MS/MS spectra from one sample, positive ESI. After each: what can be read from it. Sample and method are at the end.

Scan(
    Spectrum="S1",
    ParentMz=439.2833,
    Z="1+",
    peak_list=[(219.1010, 1.00, "C13H15O3+"), (149.1321, 0.43, "C11H17+"), (439.2829, 0.43, "C28H39O4+ (precursor)"), (275.1999, 0.41, "C18H27O2+ (C10H12O2 lost)"), (215.1790, 0.38, "C16H23+"), (221.1895, 0.31, "C15H25O+"), (69.0698, 0.29, "C5H9+"), (107.0853, 0.23, "C8H11+"), (145.1009, 0.19, "C11H13+"), (421.2725, 0.19, "C28H37O3+ (H2O lost)"), (59.0493, 0.18, "C3H7O+"), (123.1165, 0.18, "C9H15+"), (121.1008, 0.16), (95.0853, 0.14, "C7H11+")]
)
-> The ion is C28H39O4+. Estimated probability 0.97. Retention 369 s.

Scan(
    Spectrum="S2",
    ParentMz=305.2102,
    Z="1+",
    peak_list=[(113.0594, 1.00, "C6H9O2+ (C13H20O lost)"), (137.0595, 0.43, "C8H9O2+ (C11H20O lost)"), (109.0646, 0.24, "C7H9O+ (C12H20O2 lost)"), (305.2114, 0.22, "C19H29O3+ (precursor)"), (163.1114, 0.20, "C11H15O+ (C8H14O2 lost)"), (93.0697, 0.12, "C7H9+"), (114.0628, 0.11), (81.0697, 0.09, "C6H9+"), (107.0853, 0.09, "C8H11+ (C11H18O3 lost)"), (79.0541, 0.08, "C6H7+"), (121.1010, 0.07), (145.1009, 0.07, "C11H13+ (C8H16O3 lost)"), (135.1165, 0.07, "C10H15+ (C9H14O3 lost)"), (273.1845, 0.06)]
)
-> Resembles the [M+H]+ spectrum of Nandrolone (CC12CCC3C4CCC(=O)C=C4CCC3C1CCC2O, m/z 275.2006); the precursor differs by +CH2O. So [M+H]+ of C19H28O3. The scaffold is a hypothesis. Retention 370 s.

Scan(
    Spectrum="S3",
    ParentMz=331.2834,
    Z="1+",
    peak_list=[(71.0854, 1.00, "C5H11+"), (57.0701, 0.20, "C4H9+"), (95.0853, 0.18, "C7H11+"), (313.2725, 0.17, "C19H37O3+ (H2O lost)"), (213.1269, 0.17), (123.0802, 0.16, "C8H11O+"), (109.1010, 0.15, "C8H13+"), (83.0853, 0.13, "C6H11+"), (81.0697, 0.12, "C6H9+"), (231.1375, 0.11), (85.1010, 0.10, "C6H13+"), (313.2167, 0.10), (71.0491, 0.08, "C4H7O+"), (69.0698, 0.08, "C5H9+")]
)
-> The ion is C19H39O4+. Estimated probability 1.00. Retention 374 s.

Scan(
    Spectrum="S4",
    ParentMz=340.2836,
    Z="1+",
    peak_list=[(62.0601, 1.00, "C2H8NO+"), (322.2731, 0.71, "C20H36NO2+ (H2O lost)"), (340.2842, 0.53, "C20H38NO3+ (precursor)"), (81.0697, 0.25, "C6H9+"), (95.0853, 0.23, "C7H11+"), (67.0542, 0.20, "C5H7+"), (109.1010, 0.14, "C8H13+"), (214.1432, 0.13, "C11H20NO3+ (C9H18 lost)"), (196.1327, 0.12, "C11H18NO2+ (C9H20O lost)"), (69.0698, 0.10, "C5H9+"), (279.2314, 0.09, "C18H31O2+ (C2H7NO lost)"), (107.0853, 0.08, "C8H11+"), (135.1164, 0.08, "C10H15+"), (123.1165, 0.07, "C9H15+")]
)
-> The ion is C20H38NO3+. Estimated probability 1.00. Retention 376 s.

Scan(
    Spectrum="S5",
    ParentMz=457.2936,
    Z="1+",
    peak_list=[(71.0854, 1.00, "C5H11+"), (331.2259, 0.65, "C21H31O3+ (C7H10O2 lost)"), (84.0806, 0.27), (213.1269, 0.27, "C15H17O+"), (243.1376, 0.25, "C16H19O2+"), (231.1375, 0.24, "C15H19O2+"), (123.0802, 0.22, "C8H11O+"), (313.2153, 0.16, "C21H29O2+ (C7H12O3 lost)"), (119.0853, 0.15, "C9H11+"), (187.0750, 0.15, "C12H11O2+"), (315.2792, 0.13), (83.0854, 0.12, "C6H11+"), (457.2905, 0.12, "C28H41O5+ (precursor)"), (217.1219, 0.11, "C14H17O2+")]
)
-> Precursor ion composition C28H41O5+; no structure assigned. Retention 376 s.

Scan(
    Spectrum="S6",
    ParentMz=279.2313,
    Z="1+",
    peak_list=[(81.0697, 1.00, "C6H9+ (C12H22O2 lost)"), (95.0853, 0.99, "C7H11+ (C11H20O2 lost)"), (109.1010, 0.70, "C8H13+ (C10H18O2 lost)"), (67.0542, 0.68, "C5H7+"), (279.2311, 0.61, "C18H31O2+ (precursor)"), (123.1165, 0.46, "C9H15+ (C9H16O2 lost)"), (137.1322, 0.19, "C10H17+ (C8H14O2 lost)"), (121.1009, 0.10), (69.0698, 0.10, "C5H9+"), (83.0853, 0.09, "C6H11+ (C12H20O2 lost)"), (135.1165, 0.08, "C10H15+ (C8H16O2 lost)"), (93.0697, 0.08, "C7H9+ (C11H22O2 lost)"), (107.0853, 0.08, "C8H11+ (C10H20O2 lost)"), (261.2208, 0.07, "C18H29O+ (H2O lost)")]
)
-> The ion is C18H31O2+. Likely class: Fatty Acyls. Estimated probability 1.00. Retention 378 s.

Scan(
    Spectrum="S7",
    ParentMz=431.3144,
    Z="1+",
    peak_list=[(271.2050, 1.00, "C19H27O+ (C8H16O3 lost)"), (253.1945, 0.46, "C19H25+ (C8H18O4 lost)"), (413.3038, 0.38), (431.3134, 0.19, "C27H43O4+ (precursor)"), (272.2085, 0.13), (157.1008, 0.13, "C12H13+"), (121.1009, 0.09), (355.2618, 0.09), (159.1164, 0.09, "C12H15+"), (85.0646, 0.08), (113.0594, 0.08), (147.1164, 0.08, "C11H15+"), (254.1979, 0.06), (109.1009, 0.06, "C8H13+")]
)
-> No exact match. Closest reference: diosgenin, CC1CCC2(OC1)OC1CC3C4CC=C5CC(O)CCC5(C)C4CCC3(C)C1C2C ([M+H]+ 415.3207), shifted by +15.9949 (+O). Likely C27H42O4, observed as [M+H]+. The formula is firmer than the structure. Retention 378 s.

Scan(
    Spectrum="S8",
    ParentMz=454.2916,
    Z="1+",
    peak_list=[(313.2728, 1.00, "C19H37O3+ (C2H8NO4P lost)"), (57.0701, 0.14, "C4H9+"), (71.0854, 0.13, "C5H11+"), (314.2763, 0.12), (282.2784, 0.11, "C18H36NO+ (C3H9O6P lost)"), (95.0853, 0.09, "C7H11+"), (85.1010, 0.08, "C6H13+"), (83.0854, 0.05, "C6H11+"), (81.0697, 0.05, "C6H9+"), (109.1010, 0.05, "C8H13+"), (57.0337, 0.04, "C3H5O+"), (69.0698, 0.04), (97.1010, 0.03)]
)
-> lysophosphatidylethanolamine; LPE 16:0; C21H44NO7P; [M+H]+. The spectrum gives chain length, not branching or attachment site. Retention 378 s.

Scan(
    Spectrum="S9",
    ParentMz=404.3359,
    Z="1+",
    peak_list=[(404.3362, 1.00, "C22H46NO5+ (precursor)"), (146.0809, 0.90, "C6H12NO3+"), (86.0599, 0.59, "C4H8NO+"), (88.0755, 0.25, "C4H10NO+"), (386.3254, 0.20, "C22H44NO4+ (H2O lost)"), (104.0704, 0.16, "C4H10NO2+"), (116.0704, 0.14, "C5H10NO2+"), (326.3047, 0.10, "C20H40NO2+ (C2H6O3 lost)"), (58.0653, 0.08, "C3H8N+"), (368.3148, 0.07, "C22H42NO3+ (2 H2O lost)"), (338.3052, 0.06, "C21H40NO2+ (CH6O3 lost)"), (308.2940, 0.05, "C20H38NO+ (C2H8O4 lost)"), (118.0860, 0.05, "C5H12NO2+"), (344.3149, 0.05, "C20H42NO3+ (C2H4O2 lost)")]
)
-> The ion is C22H46NO5+. Estimated probability 0.98. Retention 378 s.

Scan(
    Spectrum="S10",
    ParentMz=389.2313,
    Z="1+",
    peak_list=[(109.1010, 1.00, "C8H13+"), (329.2102, 0.78, "C21H29O3+ (C2H4O2 lost)"), (311.1997, 0.21, "C21H27O2+ (C2H6O3 lost)"), (147.1165, 0.18, "C11H15+"), (141.0543, 0.17, "C7H9O3+"), (189.1634, 0.16, "C14H21+"), (247.1321, 0.15, "C15H19O3+ (C8H14O2 lost)"), (119.0853, 0.14, "C9H11+"), (95.0489, 0.14, "C6H7O+"), (123.0437, 0.14, "C7H7O2+"), (145.1008, 0.14, "C11H13+"), (187.1477, 0.13, "C14H19+"), (293.1893, 0.12, "C21H25O+ (C2H8O4 lost)"), (330.2134, 0.12)]
)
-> The ion is C23H33O5+. Likely class: Prenol lipids. Estimated probability 1.00. Retention 379 s.

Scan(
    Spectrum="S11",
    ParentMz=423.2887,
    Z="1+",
    peak_list=[(423.2897, 1.00, "C28H39O3+ (precursor)"), (405.2784, 0.31, "C28H37O2+ (H2O lost)"), (81.0698, 0.31, "C6H9+"), (71.0854, 0.24, "C5H11+"), (69.0698, 0.24, "C5H9+"), (95.0854, 0.23, "C7H11+"), (107.0853, 0.21, "C8H11+"), (225.1272, 0.20, "C16H17O+ (C12H22O2 lost)"), (227.1425, 0.20, "C16H19O+ (C12H20O2 lost)"), (123.1166, 0.19, "C9H15+"), (83.0853, 0.19, "C6H11+"), (171.1164, 0.18, "C13H15+"), (121.1009, 0.17), (173.0957, 0.16, "C12H13O+")]
)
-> The ion is C28H39O3+. Estimated probability 0.99. Retention 379 s.

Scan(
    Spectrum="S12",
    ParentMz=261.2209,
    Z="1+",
    peak_list=[(261.2207, 1.00, "C18H29O+ (precursor)"), (243.2102, 0.66, "C18H27+ (H2O lost)"), (121.1010, 0.23), (135.1166, 0.19, "C10H15+ (C8H14O lost)"), (163.1477, 0.16, "C12H19+ (C6H10O lost)"), (81.0697, 0.14, "C6H9+ (C12H20O lost)"), (95.0853, 0.14, "C7H11+ (C11H18O lost)"), (161.1322, 0.13, "C12H17+ (C6H12O lost)"), (107.0853, 0.13, "C8H11+ (C10H18O lost)"), (173.1321, 0.13, "C13H17+ (C5H12O lost)"), (149.1322, 0.12, "C11H17+ (C7H12O lost)"), (147.1165, 0.12, "C11H15+ (C7H14O lost)"), (93.0697, 0.12, "C7H9+ (C11H20O lost)"), (145.1008, 0.11, "C11H13+ (C7H16O lost)")]
)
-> The ion is C18H29O+. Estimated probability 1.00. Retention 380 s.

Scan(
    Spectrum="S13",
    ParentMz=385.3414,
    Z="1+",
    peak_list=[(84.0806, 1.00, "C5H10N+"), (385.3415, 0.28, "C22H45N2O3+ (precursor)"), (130.0860, 0.12, "C6H12NO2+"), (322.3096, 0.09, "C21H40NO+ (CH5NO2 lost)"), (147.1124, 0.07, "C6H15N2O2+")]
)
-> C22H45N2O3+; most likely C22H44N2O3 as [M+H]+. No structure assigned. Likely class: Carboxylic acids and derivatives. Estimated probability 0.99. Retention 380 s.
Structure candidates for C22H44N2O3 [M+H]+, most likely first: 18% 2-amino-6-(hexadecanoylamino)hexanoic acid, CCCCCCCCCCCCCCCC(=O)NCCCCC(N)C(=O)O; 12% Lys-C16:0, CCCCCCCCCCCCCCCC(=O)NC(CCCCN)C(=O)O; 70% something else

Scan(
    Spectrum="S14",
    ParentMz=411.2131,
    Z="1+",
    peak_list=[(411.2130, 1.00, "C23H32NaO5+ (precursor)"), (271.1663, 0.46, "C16H24NaO2+ (C7H8O3 lost)"), (163.0362, 0.16, "C7H8NaO3+"), (351.1923, 0.09, "C21H28NaO3+ (C2H4O2 lost)"), (147.1165, 0.07, "C11H15+"), (105.0697, 0.06, "C8H9+"), (269.1896, 0.05, "C19H25O+ (C4H7NaO4 lost)"), (83.0102, 0.05, "C2H4NaO2+"), (272.1696, 0.05), (214.1070, 0.02), (85.0647, 0.02, "C5H9O+"), (189.1635, 0.02, "C14H21+"), (119.0854, 0.02), (95.0854, 0.02)]
)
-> C23H32NaO5+; most likely C23H32O5 as [M+Na]+. No structure assigned. Estimated probability 0.92. Retention 381 s.
Structure candidates for C23H32O5 [M+Na]+, most likely first: 11% Tricycloalternarene b, CC(=O)OCC(C)=CCCC(C)C1=CCC2(C)OC3=C(CC12)C(=O)C(O)CC3; 89% something else

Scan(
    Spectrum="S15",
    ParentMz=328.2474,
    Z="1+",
    peak_list=[(125.0958, 1.00, "C8H13O+"), (109.1010, 0.61, "C8H13+"), (55.0181, 0.28, "C3H3O+"), (293.2125, 0.27), (253.9977, 0.23), (275.2000, 0.22, "C18H27O2+ (2 H2O + NH3 lost)"), (81.0697, 0.17, "C6H9+"), (67.0542, 0.16, "C5H7+"), (151.1114, 0.16, "C10H15O+ (C8H19NO3 lost)"), (95.0853, 0.16, "C7H11+"), (133.1008, 0.16, "C10H13+ (C8H21NO4 lost)"), (55.0544, 0.14, "C4H7+"), (272.0083, 0.14), (107.0853, 0.13, "C8H11+")]
)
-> C18H34NO4+; most likely C18H30O4 as [M+NH4]+. No structure assigned. Likely class: Fatty Acyls. Estimated probability 0.95. Retention 382 s.

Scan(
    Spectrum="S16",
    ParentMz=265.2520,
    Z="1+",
    peak_list=[(265.2520, 1.00, "C18H33O+ (precursor)"), (121.1009, 0.37), (95.0853, 0.34, "C7H11+ (C11H22O lost)"), (247.2414, 0.34, "C18H31+ (H2O lost)"), (135.1165, 0.31, "C10H15+ (C8H18O lost)"), (83.0853, 0.30, "C6H11+ (C12H22O lost)"), (81.0697, 0.29, "C6H9+ (C12H24O lost)"), (69.0698, 0.29, "C5H9+ (C13H24O lost)"), (97.1010, 0.27, "C7H13+ (C11H20O lost)"), (109.1009, 0.21, "C8H13+ (C10H20O lost)"), (67.0542, 0.17, "C5H7+ (C13H26O lost)"), (149.1321, 0.15, "C11H17+ (C7H16O lost)"), (107.0853, 0.12, "C8H11+ (C10H22O lost)"), (111.1166, 0.11, "C8H15+ (C10H18O lost)")]
)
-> The ion is C18H33O+. Likely class: Fatty Acyls. Estimated probability 1.00. Retention 384 s.

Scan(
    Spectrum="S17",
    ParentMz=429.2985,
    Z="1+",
    peak_list=[(411.2881, 1.00, "C27H39O3+ (H2O lost)"), (429.2986, 0.91, "C27H41O4+ (precursor)"), (412.2859, 0.56), (269.1894, 0.53, "C19H25O+ (C8H16O3 lost)"), (214.1069, 0.41), (97.0646, 0.31, "C6H9O+"), (231.1739, 0.30, "C16H23O+ (C11H18O3 lost)"), (315.2313, 0.23, "C21H31O2+ (C6H10O2 lost)"), (109.0646, 0.16, "C7H9O+"), (251.1790, 0.16, "C19H23+ (C8H18O4 lost)"), (165.0907, 0.15, "C10H13O2+"), (393.2777, 0.15, "C27H37O2+ (2 H2O lost)"), (353.2464, 0.15, "C24H33O2+ (C3H8O2 lost)"), (121.0645, 0.15, "C8H9O+")]
)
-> C27H41O4+; most likely C27H40O4 as [M+H]+. No structure assigned. Likely class: Steroids and steroid derivatives. Estimated probability 0.95. Retention 384 s.
Structure candidates for C27H40O4 [M+H]+, most likely first: 6% CC1C2C(CC3C4CCC5=CC(=O)CCC5(C)C4CCC32C)OC12CCC(C)(CO)O2 (in silico); 4% CC1C2C(CC3C4CC=C5CC(=O)CCC5(C)C4CCC32C)OC12CCC(C)(O)CO2; 4% CC(CCC1OC2CC3C4CCC5=CC(=O)CCC5(C)C4CCC3(C)C2C1C)C(=O)O; 86% something else

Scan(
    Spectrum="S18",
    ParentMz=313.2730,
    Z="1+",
    peak_list=[(313.2729, 1.00, "C19H37O3+ (precursor)"), (57.0701, 0.38, "C4H9+"), (71.0855, 0.33, "C5H11+"), (85.1010, 0.20, "C6H13+"), (95.0854, 0.20, "C7H11+"), (296.2941, 0.19), (81.0698, 0.13, "C6H9+"), (57.0337, 0.12, "C3H5O+"), (83.0854, 0.12, "C6H11+"), (109.1010, 0.11, "C8H13+"), (268.0963, 0.09), (69.0698, 0.08, "C5H9+"), (97.1011, 0.07, "C7H13+"), (67.0543, 0.07, "C5H7+")]
)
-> The ion is C19H37O3+. Likely class: Glycerolipids. Estimated probability 1.00. Retention 385 s.

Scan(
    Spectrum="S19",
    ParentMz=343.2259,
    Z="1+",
    peak_list=[(109.1010, 1.00, "C8H13+"), (60.0445, 0.71), (88.0755, 0.60), (300.2891, 0.39), (343.2259, 0.37, "C22H31O3+ (precursor)"), (282.2786, 0.36), (123.0439, 0.17, "C7H7O2+"), (95.0490, 0.17, "C6H7O+"), (67.0542, 0.16, "C5H7+"), (147.1165, 0.13, "C11H15+ (C11H16O3 lost)"), (155.0701, 0.12, "C8H11O3+ (C14H20 lost)"), (81.0698, 0.12, "C6H9+"), (189.1634, 0.11, "C14H21+ (C8H10O3 lost)"), (107.0854, 0.11, "C8H11+")]
)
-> The ion is C22H31O3+. Estimated probability 0.93. Retention 385 s.

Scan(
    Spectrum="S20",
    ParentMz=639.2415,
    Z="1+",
    peak_list=[(579.2209, 1.00, "C32H35O10+ (C2H4O2 lost)"), (519.2006, 0.97, "C30H31O8+ (C4H8O4 lost)"), (537.2114, 0.92, "C30H33O9+ (C4H6O3 lost)"), (639.2415, 0.82, "C34H39O12+ (precursor)"), (259.0962, 0.80, "C15H15O4+"), (491.2061, 0.74, "C29H31O7+ (C5H8O5 lost)"), (551.2271, 0.53, "C31H35O9+ (C3H4O3 lost)"), (473.1945, 0.51, "C29H29O6+ (C5H10O6 lost)"), (501.1906, 0.50, "C30H29O7+ (C4H10O5 lost)"), (561.2100, 0.49, "C32H33O9+ (C2H6O3 lost)"), (509.2160, 0.47, "C29H33O8+ (C5H6O4 lost)"), (597.2332, 0.41, "C32H37O11+ (C2H2O lost)"), (477.1924, 0.33), (81.0698, 0.29, "C6H9+")]
)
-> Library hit: CC(=O)OC1(C)C(=O)C2=COC3(C=C2C(=C2C(=O)C(C)(OC(C)=O)C(=O)C4=COC5(CCCC(C)O5)CC42)C1=O)CCCC(C)O3; C34H38O12; [M+H]+. Stereochemistry is not determined. Retention 386 s.

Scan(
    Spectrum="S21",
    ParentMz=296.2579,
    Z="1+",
    peak_list=[(62.0602, 1.00, "C2H8NO+"), (279.2313, 0.60, "C18H31O2+ (NH3 lost)"), (95.0854, 0.44, "C7H11+"), (81.0698, 0.39, "C6H9+"), (296.2586, 0.30, "C18H34NO2+ (precursor)"), (67.0543, 0.29, "C5H7+"), (109.1010, 0.27, "C8H13+ (C10H21NO2 lost)"), (57.0701, 0.26, "C4H9+"), (71.0855, 0.21, "C5H11+"), (113.0958, 0.20, "C7H13O+ (C11H21NO lost)"), (121.1010, 0.16), (123.1165, 0.16, "C9H15+ (C9H19NO2 lost)"), (85.1010, 0.15, "C6H13+"), (135.1166, 0.15, "C10H15+ (C8H19NO2 lost)")]
)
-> [M+H]+ of NAE 16:2, C18H33NO2 (rule-based lipid annotation). Double-bond position and branching are not determined. Retention 386 s.

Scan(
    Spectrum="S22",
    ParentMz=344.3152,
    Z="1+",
    peak_list=[(60.0446, 1.00, "C2H6NO+"), (88.0756, 0.83, "C4H10NO+"), (344.3159, 0.56, "C20H42NO3+ (precursor)"), (300.2891, 0.48, "C18H38NO2+ (C2H4O lost)"), (282.2787, 0.42, "C18H36NO+ (C2H6O2 lost)"), (270.2787, 0.07, "C17H36NO+ (C3H6O2 lost)"), (109.1011, 0.07, "C8H13+"), (326.3048, 0.06, "C20H40NO2+ (H2O lost)"), (301.2927, 0.05), (95.0854, 0.05, "C7H11+"), (69.0699, 0.05, "C5H9+"), (264.2681, 0.05, "C18H34N+ (C2H8O3 lost)"), (283.2822, 0.04), (81.0698, 0.04, "C6H9+")]
)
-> C20H42NO3+; most likely C20H41NO3 as [M+H]+. No structure assigned. Estimated probability 0.70. Retention 387 s.
Structure candidates for C20H41NO3 [M+H]+, most likely first: 39% 4-(hydroxymethyl)-2-methyl-6-tetradecyl-1,3-oxazinan-5-ol, CCCCCCCCCCCCCCC1OC(C)NC(CO)C1O; 61% something else

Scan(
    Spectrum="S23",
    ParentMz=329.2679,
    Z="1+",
    peak_list=[(279.2311, 1.00, "C18H31O2+ (CH6O2 lost)"), (95.0853, 0.69, "C7H11+"), (81.0697, 0.68, "C6H9+"), (109.1010, 0.49, "C8H13+"), (67.0542, 0.44, "C5H7+"), (113.0958, 0.35, "C7H13O+"), (83.0853, 0.29, "C6H11+"), (85.1010, 0.25, "C6H13+"), (123.1165, 0.21, "C9H15+"), (187.1324, 0.21, "C10H19O3+ (C9H18O lost)"), (133.1009, 0.20, "C10H13+ (C9H24O4 lost)"), (147.1165, 0.17, "C11H15+ (C8H22O4 lost)"), (69.0698, 0.17, "C5H9+"), (99.0802, 0.17, "C6H11O+")]
)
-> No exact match. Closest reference: FA 18:1;O2 ([M+H]+ 315.2530), shifted by +14.0157 (+CH2). That gives C19H36O4 ([M+H]+). Likely change: one more CH2 (methylated form or homolog). Treat the relationship as a lead only. Retention 388 s.

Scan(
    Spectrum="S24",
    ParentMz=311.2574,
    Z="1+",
    peak_list=[(81.0697, 1.00, "C6H9+"), (95.0854, 0.89, "C7H11+"), (67.0542, 0.68, "C5H7+"), (109.1010, 0.46, "C8H13+"), (279.2312, 0.43, "C18H31O2+ (CH4O lost)"), (121.1010, 0.42), (83.0854, 0.38, "C6H11+"), (69.0698, 0.34, "C5H9+"), (93.0697, 0.34, "C7H9+"), (261.2209, 0.33, "C18H29O+ (CH6O2 lost)"), (107.0853, 0.32, "C8H11+"), (149.0958, 0.28, "C10H13O+ (C9H22O2 lost)"), (123.1166, 0.27, "C9H15+ (C10H20O3 lost)"), (85.0646, 0.26, "C5H9O+")]
)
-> The ion is C19H35O3+. Estimated probability 1.00. Retention 388 s.

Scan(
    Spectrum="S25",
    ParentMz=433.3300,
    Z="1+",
    peak_list=[(273.2206, 1.00, "C19H29O+ (C8H16O3 lost)"), (415.3194, 0.28, "C27H43O3+ (H2O lost)"), (255.2101, 0.26, "C19H27+ (C8H18O4 lost)"), (161.1320, 0.25, "C12H17+"), (433.3304, 0.14, "C27H45O4+ (precursor)"), (274.2240, 0.13), (357.2776, 0.07, "C24H37O2+ (C3H8O2 lost)"), (416.3225, 0.06), (85.0646, 0.05, "C5H9O+"), (113.0594, 0.05, "C6H9O2+"), (147.1165, 0.05, "C11H15+"), (272.2087, 0.04), (159.1165, 0.04), (414.3074, 0.03)]
)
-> C27H45O4+; most likely C27H44O4 as [M+H]+. No structure assigned. Estimated probability 0.96. Retention 389 s.

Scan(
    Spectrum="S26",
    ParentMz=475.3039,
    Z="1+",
    peak_list=[(191.1063, 1.00, "C12H15O2+"), (69.0699, 0.54, "C5H9+"), (475.3029, 0.42, "C28H43O6+ (precursor)"), (173.0957, 0.28, "C12H13O+"), (83.0854, 0.26, "C6H11+"), (434.1135, 0.24), (107.0853, 0.22, "C8H11+"), (378.0494, 0.22), (439.2819, 0.21, "C28H39O4+ (2 H2O lost)"), (457.2918, 0.20), (81.0698, 0.20, "C6H9+"), (95.0854, 0.19, "C7H11+"), (119.0853, 0.16, "C9H11+"), (393.2647, 0.16)]
)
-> The ion is C28H43O6+. Estimated probability 1.00. Retention 390 s.

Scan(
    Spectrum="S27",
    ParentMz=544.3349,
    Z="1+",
    peak_list=[(146.9814, 1.00, "C2H5NaO4P+"), (485.2625, 0.52, "C23H43NaO7P+ (C3H9N lost)"), (544.3362, 0.39, "C26H52NNaO7P+ (precursor)"), (339.2883, 0.36, "C21H39O3+"), (86.0962, 0.35, "C5H12N+"), (69.0698, 0.09, "C5H9+"), (83.0854, 0.07, "C6H11+"), (95.0854, 0.07, "C7H11+"), (486.2659, 0.06), (81.0697, 0.06, "C6H9+"), (97.1010, 0.05, "C7H13+"), (121.1009, 0.04), (340.2916, 0.04), (109.1010, 0.04, "C8H13+")]
)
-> Lipid LPC 18:1 (C26H52NO7P, [M+Na]+); chains and positions are not fixed. Estimated probability 0.91. Retention 390 s.

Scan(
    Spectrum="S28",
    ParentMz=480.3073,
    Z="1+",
    peak_list=[(339.2884, 1.00, "C21H39O3+ (C2H8NO4P lost)"), (308.2939, 0.64, "C20H38NO+ (C3H9O6P lost)"), (340.2917, 0.13), (83.0853, 0.09, "C6H11+"), (69.0698, 0.09, "C5H9+"), (95.0854, 0.08, "C7H11+"), (309.2976, 0.07), (97.1010, 0.07, "C7H13+"), (81.0698, 0.06, "C6H9+"), (121.1009, 0.05), (109.1010, 0.05, "C8H13+"), (135.1166, 0.05, "C10H15+"), (57.0701, 0.04), (67.0542, 0.04)]
)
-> LPE 18:1, C23H46NO7P, [M+H]+; lysophosphatidylethanolamine by its class-specific fragments. The chain is known only by its carbons and double bonds. Retention 391 s.

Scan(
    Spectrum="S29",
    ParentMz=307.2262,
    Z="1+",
    peak_list=[(307.2264, 1.00, "C19H31O3+ (precursor)"), (137.0594, 0.79, "C8H9O2+ (C11H22O lost)"), (165.1270, 0.54, "C11H17O+ (C8H14O2 lost)"), (109.0646, 0.50, "C7H9O+ (C12H22O2 lost)"), (83.0853, 0.29, "C6H11+"), (81.0697, 0.24, "C6H9+"), (81.0333, 0.21, "C5H5O+"), (275.1998, 0.18, "C18H27O2+ (CH4O lost)"), (95.0490, 0.16, "C6H7O+"), (95.0853, 0.13, "C7H11+"), (67.0542, 0.12, "C5H7+"), (107.0853, 0.11, "C8H11+"), (69.0698, 0.10, "C5H9+"), (55.0544, 0.09, "C4H7+")]
)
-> The ion is C19H31O3+. Estimated probability 1.00. Retention 391 s.

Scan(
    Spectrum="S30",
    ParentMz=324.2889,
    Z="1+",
    peak_list=[(62.0601, 1.00, "C2H8NO+"), (307.2623, 0.36, "C20H35O2+ (NH3 lost)"), (324.2887, 0.32, "C20H38NO2+ (precursor)"), (81.0697, 0.13, "C6H9+"), (95.0853, 0.12, "C7H11+"), (67.0542, 0.09, "C5H7+"), (109.1010, 0.06, "C8H13+"), (69.0698, 0.05, "C5H9+"), (308.2656, 0.04), (83.0853, 0.03)]
)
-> The ion is C20H38NO2+. Likely class: Organonitrogen compounds. Estimated probability 1.00. Retention 392 s.

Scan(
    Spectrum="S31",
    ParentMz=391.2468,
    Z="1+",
    peak_list=[(391.2466, 1.00, "C23H35O5+ (precursor)"), (149.0230, 0.85, "C8H5O3+"), (123.0438, 0.44, "C7H7O2+"), (251.2001, 0.37, "C16H27O2+ (C7H8O3 lost)"), (373.2363, 0.35, "C23H33O4+ (H2O lost)"), (95.0853, 0.33, "C7H11+"), (81.0697, 0.31, "C6H9+"), (109.1009, 0.28, "C8H13+"), (121.1009, 0.26), (135.1165, 0.24, "C10H15+"), (107.0853, 0.24, "C8H11+"), (191.1790, 0.23, "C14H23+"), (95.0489, 0.17, "C6H7O+"), (313.2153, 0.16, "C21H29O2+ (C2H6O3 lost)")]
)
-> The ion is C23H35O5+. Likely class: Prenol lipids. Estimated probability 1.00. Retention 393 s.

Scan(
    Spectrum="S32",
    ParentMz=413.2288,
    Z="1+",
    peak_list=[(413.2289, 1.00, "C23H34NaO5+ (precursor)"), (273.1821, 0.48, "C16H26NaO2+ (C7H8O3 lost)"), (163.0362, 0.10, "C7H8NaO3+"), (214.1069, 0.06), (274.1855, 0.06), (271.2051, 0.05, "C19H27O+ (C4H7NaO4 lost)"), (182.1173, 0.04), (253.1944, 0.03, "C19H25+ (C4H9NaO5 lost)"), (395.2927, 0.02), (84.0807, 0.02), (95.0853, 0.02), (394.2746, 0.02), (69.0698, 0.02), (161.1322, 0.02)]
)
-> C23H34NaO5+; most likely C23H34O5 as [M+Na]+. No structure assigned. Estimated probability 0.92. Retention 394 s.
Structure candidates for C23H34O5 [M+Na]+, most likely first: 42% Tricycloalternarene D, CC(=O)COC(C)CCCC(C)C1=CCC2(C)OC3=C(CC12)C(=O)C(O)CC3; 10% CC(=O)OCC(C)CCCC(C)C1=CCC2(C)OC3=C(CC12)C(=O)C(O)CC3; 48% something else

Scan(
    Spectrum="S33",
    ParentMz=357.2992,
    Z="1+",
    peak_list=[(265.2522, 1.00, "C18H33O+ (C3H8O3 lost)"), (121.1009, 0.88), (95.0854, 0.82, "C7H11+"), (247.2415, 0.80, "C18H31+ (C3H10O4 lost)"), (135.1166, 0.77, "C10H15+"), (339.2884, 0.76, "C21H39O3+ (H2O lost)"), (81.0698, 0.69, "C6H9+"), (83.0854, 0.59, "C6H11+"), (69.0698, 0.57, "C5H9+"), (109.1010, 0.52, "C8H13+"), (97.1010, 0.47, "C7H13+"), (67.0542, 0.38, "C5H7+"), (296.2939, 0.37), (149.1322, 0.36, "C11H17+")]
)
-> C21H40O4, seen as [M+H]+: MG 18:1. Double-bond position and branching are not determined. (monoacylglycerol). Retention 395 s.

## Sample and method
Sample origin: Alternaria
MS platform: Q Exactive
Preparation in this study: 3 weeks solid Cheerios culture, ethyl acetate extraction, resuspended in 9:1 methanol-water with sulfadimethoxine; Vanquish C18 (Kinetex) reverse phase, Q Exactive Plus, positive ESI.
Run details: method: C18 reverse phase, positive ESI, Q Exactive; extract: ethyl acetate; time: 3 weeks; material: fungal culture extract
Data set: Chemical and Genetic Fungal Diversity
MassIVE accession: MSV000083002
